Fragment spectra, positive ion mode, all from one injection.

MsmsSpectrum(spectrum=1, precursor=452.3751, precursor_charge="1+", ms2=[(81.071, 2, "C6H9+"), (83.087, 2), (85.029, 47, "C4H5O2+"), (86.033, 3), (95.087, 2), (97.098, 2), (109.102, 3, "C8H13+"), (144.102, 14, "C7H14NO2+"), (177.162, 2), (184.073, 9), (255.161, 2, "C14H23O4+ (C13H27N lost)"), (291.270, 2, "C20H35O+ (C7H15NO3 lost)"), (341.182, 2), (452.374, 100, "precursor")])
Result: acylcarnitine; CAR 20:2; C27H49NO4; [M+H]+. Observed at 463 s.

MsmsSpectrum(spectrum=2, precursor=596.3581, precursor_charge="1+", ms2=[(95.088, 4), (104.108, 4), (115.041, 18, "C8H5N+•"), (155.009, 4), (184.073, 28), (189.076, 10, "C8H13O5+"), (267.268, 6, "C18H35O+"), (285.281, 3), (310.314, 5), (341.307, 16, "C21H41O3+"), (455.337, 100, "C26H47O6+ (C2H8NO4P lost)"), (456.341, 35), (457.348, 7, "C26H50O4P+ (C2H5NO6 lost)")])
Result: The ion is C28H55NO10P+. Observed at 467 s.

MsmsSpectrum(spectrum=3, precursor=329.2694, precursor_charge="1+", ms2=[(81.071, 38, "C6H9+"), (83.087, 37), (93.071, 45, "C7H9+"), (95.086, 50, "C7H11+"), (97.101, 27, "C7H13+"), (107.086, 35, "C8H11+"), (109.101, 34, "C8H13+"), (121.101, 100, "C9H13+"), (135.117, 98, "C10H15+ (C9H22O4 lost)"), (149.132, 40, "C11H17+ (C8H20O4 lost)"), (219.210, 71, "C16H27+ (C3H10O4 lost)"), (237.221, 76, "C16H29O+ (C3H8O3 lost)"), (311.258, 31, "C19H35O3+ (H2O lost)"), (327.383, 33)])
Result: C19H37O4+; most likely C19H36O4 as [M+H]+. No structure assigned. Class: Glycerolipids. Observed at 476 s.

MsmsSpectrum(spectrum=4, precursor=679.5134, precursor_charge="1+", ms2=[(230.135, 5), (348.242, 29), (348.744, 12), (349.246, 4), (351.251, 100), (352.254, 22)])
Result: [2M+Na]+ of MG 16:1, C19H36O4. This ion alone may not settle the call. Observed at 476 s.

MsmsSpectrum(spectrum=5, precursor=368.2809, precursor_charge="1+", ms2=[(130.049, 6, "C5H8NO3+"), (266.285, 4), (294.280, 73, "C19H36NO+ (C2H2O3 lost)"), (295.284, 12), (309.281, 27, "C20H37O2+ (CHNO2 lost)"), (310.283, 7), (322.274, 100, "C20H36NO2+ (CH2O2 lost)"), (323.278, 20), (324.281, 3), (368.281, 7, "precursor")])
Result: The ion is C21H38NO4+. Observed at 477 s.

MsmsSpectrum(spectrum=6, precursor=385.2749, precursor_charge="1+", ms2=[(79.055, 37, "C6H7+"), (81.071, 34, "C6H9+"), (91.055, 100, "C7H7+"), (93.071, 80, "C7H9+"), (105.071, 79, "C8H9+"), (107.086, 33, "C8H11+"), (117.070, 52, "C9H9+"), (119.086, 77, "C9H11+"), (129.070, 34, "C10H9+"), (131.085, 86, "C10H11+"), (133.102, 46, "C10H13+"), (143.086, 32, "C11H11+"), (145.101, 46, "C11H13+"), (385.274, 50, "precursor")])
Result: The ion is C25H37O3+. Observed at 483 s.

MsmsSpectrum(spectrum=7, precursor=327.3015, precursor_charge="1+", ms2=[(123.120, 4), (240.268, 100, "C16H34N+ (C3H5NO2 lost)"), (241.270, 22), (266.252, 4), (266.284, 12, "C18H36N+ (CH3NO2 lost)"), (267.283, 4), (283.278, 4), (308.293, 7), (309.289, 11, "C19H37N2O+ (H2O lost)"), (327.302, 88, "precursor")])
Result: The ion is C19H39N2O2+. Observed at 488 s.

MsmsSpectrum(spectrum=8, precursor=656.4273, precursor_charge="1+", ms2=[(86.098, 5, "C5H12N+"), (146.982, 41, "C2H5NaO4P+"), (164.992, 4, "C2H7NaO5P+"), (184.074, 6), (279.268, 6, "C19H35O+"), (473.361, 62), (474.366, 19), (475.366, 5), (597.354, 100, "C30H55NaO8P+ (C3H9N lost)"), (598.359, 34), (599.364, 9), (656.428, 39, "precursor")])
Result: C33H64NNaO8P+; most likely C33H64NO8P as [M+Na]+. No structure assigned. Class: Glycerophospholipids. Observed at 492 s.

MsmsSpectrum(spectrum=9, precursor=442.3899, precursor_charge="1+", ms2=[(85.029, 54, "C4H5O2+"), (86.032, 5), (86.099, 4), (114.067, 3), (124.998, 3), (144.101, 13, "C7H14NO2+"), (155.009, 4), (184.073, 24), (185.077, 4), (231.080, 6), (383.318, 30, "C23H43O4+ (C3H9N lost)"), (384.328, 9), (439.326, 3), (442.390, 100, "precursor")])
Result: CAR 19:0, C26H51NO4, [M+H]+; acylcarnitine by its class-specific fragments. Observed at 493 s.

MsmsSpectrum(spectrum=10, precursor=383.3320, precursor_charge="1+", ms2=[(157.101, 71, "C12H13+"), (159.118, 41, "C12H15+"), (169.101, 32, "C13H13+"), (173.133, 34, "C13H17+"), (183.117, 40, "C14H15+"), (185.130, 41), (197.132, 71, "C15H17+ (C12H26O lost)"), (199.148, 38, "C15H19+ (C12H24O lost)"), (211.148, 99, "C16H19+ (C11H24O lost)"), (213.163, 44, "C16H21+ (C11H22O lost)"), (225.164, 52, "C17H21+ (C10H22O lost)"), (253.194, 34, "C19H25+ (C8H18O lost)"), (365.321, 100, "C27H41+ (H2O lost)"), (383.331, 38, "precursor")])
Result: The ion is C27H43O+. Observed at 497 s.
Possible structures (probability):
- CC(C)CCCC(C)C1CC=C2C3=C(CCC21C)C1(C)CCC(O)CC1=CC3 as [M+H]+: 8%
- CC(C)CCCC(C)C1CCC2C3C(O)C=C4CC(O)CCC4(C)C3CC(O)C12C as [M+H-2H2O]+: 6%
- none of these: 86%

MsmsSpectrum(spectrum=11, precursor=365.3210, precursor_charge="1+", ms2=[(95.086, 8, "C7H11+"), (109.102, 4, "C8H13+"), (123.115, 9), (142.077, 10), (157.102, 100, "C12H13+"), (158.104, 13), (159.118, 43, "C12H15+"), (160.119, 7), (197.131, 5), (253.193, 5), (363.372, 30), (365.321, 77, "precursor")])
Result: The ion is C27H41+. This ion alone may not settle the call. Observed at 498 s.

MsmsSpectrum(spectrum=12, precursor=329.2483, precursor_charge="1+", ms2=[(91.055, 47, "C7H7+"), (105.071, 46, "C8H9+"), (107.086, 49, "C8H11+"), (119.086, 66, "C9H11+"), (121.101, 49, "C9H13+"), (131.085, 100, "C10H11+ (C12H22O2 lost)"), (133.101, 78, "C10H13+ (C12H20O2 lost)"), (135.117, 48, "C10H15+ (C12H18O2 lost)"), (145.101, 83, "C11H13+ (C11H20O2 lost)"), (147.116, 64, "C11H15+ (C11H18O2 lost)"), (159.117, 59, "C12H15+ (C10H18O2 lost)"), (161.133, 62, "C12H17+ (C10H16O2 lost)"), (173.132, 49, "C13H17+ (C9H16O2 lost)"), (329.248, 88, "precursor")])
Result: Lipid FA 22:6 (C22H32O2, [M+H]+), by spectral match. Observed at 506 s.

MsmsSpectrum(spectrum=13, precursor=339.2903, precursor_charge="1+", ms2=[(69.071, 17), (79.055, 13, "C6H7+"), (81.071, 27), (83.086, 33, "C6H11+"), (93.070, 25, "C7H9+"), (95.086, 37, "C7H11+"), (97.102, 27, "C7H13+"), (107.085, 23, "C8H11+"), (109.102, 25, "C8H13+"), (121.101, 37, "C9H13+"), (135.118, 44, "C10H15+"), (149.131, 15), (265.254, 12, "C18H33O+ (C3H6O2 lost)"), (339.290, 100, "precursor")])
Result: The ion is C21H39O3+. Observed at 512 s.

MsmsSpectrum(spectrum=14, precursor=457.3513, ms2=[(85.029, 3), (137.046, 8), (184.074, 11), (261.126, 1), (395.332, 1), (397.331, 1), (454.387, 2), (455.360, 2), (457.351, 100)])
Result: No annotation. Observed at 513 s.

MsmsSpectrum(spectrum=15, precursor=323.2589, precursor_charge="1+", ms2=[(95.088, 10), (107.085, 12, "C8H11+"), (109.104, 9), (123.116, 9, "C9H15+"), (135.116, 14, "C10H15+ (C10H20O3 lost)"), (139.112, 24, "C9H15O+ (C11H20O2 lost)"), (147.116, 8, "C11H15+ (C9H20O3 lost)"), (149.134, 12, "C11H17+ (C9H18O3 lost)"), (151.111, 17), (153.128, 6, "C10H17O+ (C10H18O2 lost)"), (277.253, 10, "C19H33O+ (CH2O2 lost)"), (305.249, 42, "C20H33O2+ (H2O lost)"), (306.252, 9), (323.259, 100, "precursor")])
Result: C20H35O3+; most likely C20H34O3 as [M+H]+. No structure assigned. Observed at 520 s.
Possible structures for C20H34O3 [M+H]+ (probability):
- CCCc1oc(CCCCCCCCCCC(=O)O)c(C)c1C: 47%
- CC1=C(CCC(C)CCCC(C)CC(=O)O)C(C)(C)CCC1=O: 4%
- none of these: 49%

MsmsSpectrum(spectrum=16, precursor=470.4226, precursor_charge="1+", ms2=[(85.030, 60), (124.998, 9), (137.047, 20), (144.102, 9, "C7H14NO2+"), (183.041, 6), (184.074, 61), (327.325, 8, "C21H43O2+ (C7H13NO2 lost)"), (341.305, 5, "C21H41O3+ (C7H15NO lost)"), (411.348, 28, "C25H47O4+ (C3H9N lost)"), (412.345, 11, "C24H46NO4+ (C4H10 lost)"), (470.422, 100, "precursor")])
Result: [M+H]+ of CAR 21:0, C28H55NO4 (rule-based lipid annotation). Observed at 531 s.

MsmsSpectrum(spectrum=17, precursor=790.5623, precursor_charge="1+", ms2=[(184.073, 100), (185.077, 6), (407.314, 11, "C25H43O4+"), (788.547, 14), (790.561, 6, "precursor")])
Result: C42H81NO10P+; most likely C42H80NO10P as [M+H]+. No structure assigned. Observed at 553 s.

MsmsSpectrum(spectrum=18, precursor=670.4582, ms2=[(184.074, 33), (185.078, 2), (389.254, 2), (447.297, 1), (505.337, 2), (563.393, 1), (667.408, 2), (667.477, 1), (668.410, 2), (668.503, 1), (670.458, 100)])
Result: No annotation. Observed at 561 s.

MsmsSpectrum(spectrum=19, precursor=401.3428, precursor_charge="1+", ms2=[(95.087, 8, "C7H11+"), (109.102, 5, "C8H13+"), (123.117, 5, "C9H15+"), (133.101, 5, "C10H13+"), (135.116, 5, "C10H15+"), (145.101, 5, "C11H13+"), (147.117, 6, "C11H15+"), (157.101, 8, "C12H13+"), (159.118, 9, "C12H15+"), (175.112, 15, "C12H15O+"), (365.321, 12, "C27H41+ (2 H2O lost)"), (383.332, 29, "C27H43O+ (H2O lost)"), (384.337, 7), (401.342, 100, "precursor")])
Result: C27H45O2+; most likely C27H44O2 as [M+H]+. No structure assigned. Observed at 567 s.
Possible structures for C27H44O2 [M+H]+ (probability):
- 7-Oxocholesterol, CC(C)CCCC(C)C1CCC2C3C(=O)C=C4CC(O)CCC4(C)C3CCC12C: 24%
- alfacalcidol, C=C1C(=CC=C2CCCC3(C)C2CCC3C(C)CCCC(C)C)CC(O)CC1O: 11%
- CC(C)CCCC(C)C1CCC2C3CC=C4CC(O)CC(=O)C4(C)C3CCC12C: 5%
- C=C1CCC(O)CC1=CC=C1CC(O)CC2(C)C1CCC2C(C)CCCC(C)C: 4%
- 5alpha-Cholestane-3,6-dione, CC(C)CCCC(C)C1CCC2C3CC(=O)C4CC(=O)CCC4(C)C3CCC12C: 4%
- none of these: 52%

MsmsSpectrum(spectrum=20, precursor=510.4526, precursor_charge="1+", ms2=[(85.029, 30, "C4H5O2+"), (97.102, 2, "C7H13+"), (135.118, 2, "C10H15+"), (144.103, 5, "C7H14NO2+"), (149.131, 1), (283.195, 1), (297.206, 1, "C17H29O4+"), (311.221, 1, "C18H31O4+ (C13H29N lost)"), (331.336, 2, "C24H43+ (C7H17NO4 lost)"), (339.252, 1, "C20H35O4+ (C11H25N lost)"), (349.347, 2, "C24H45O+ (C7H15NO3 lost)"), (451.380, 4, "C28H51O4+ (C3H9N lost)"), (452.383, 2), (510.454, 100, "precursor")])
Result: CAR 24:1, C31H59NO4, [M+H]+; acylcarnitine by its class-specific fragments. The chain is known only by its carbons and double bonds. Observed at 572 s.

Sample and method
Source given for the study: food metagenome
Mass spectrometer: maXis
Extract: ethanol-water (19:1)
Setting: solid material, frozen
Material: Trout_raw
Method: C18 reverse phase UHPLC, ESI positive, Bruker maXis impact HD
Title: GFOP - Food - Beverage - Data set 1
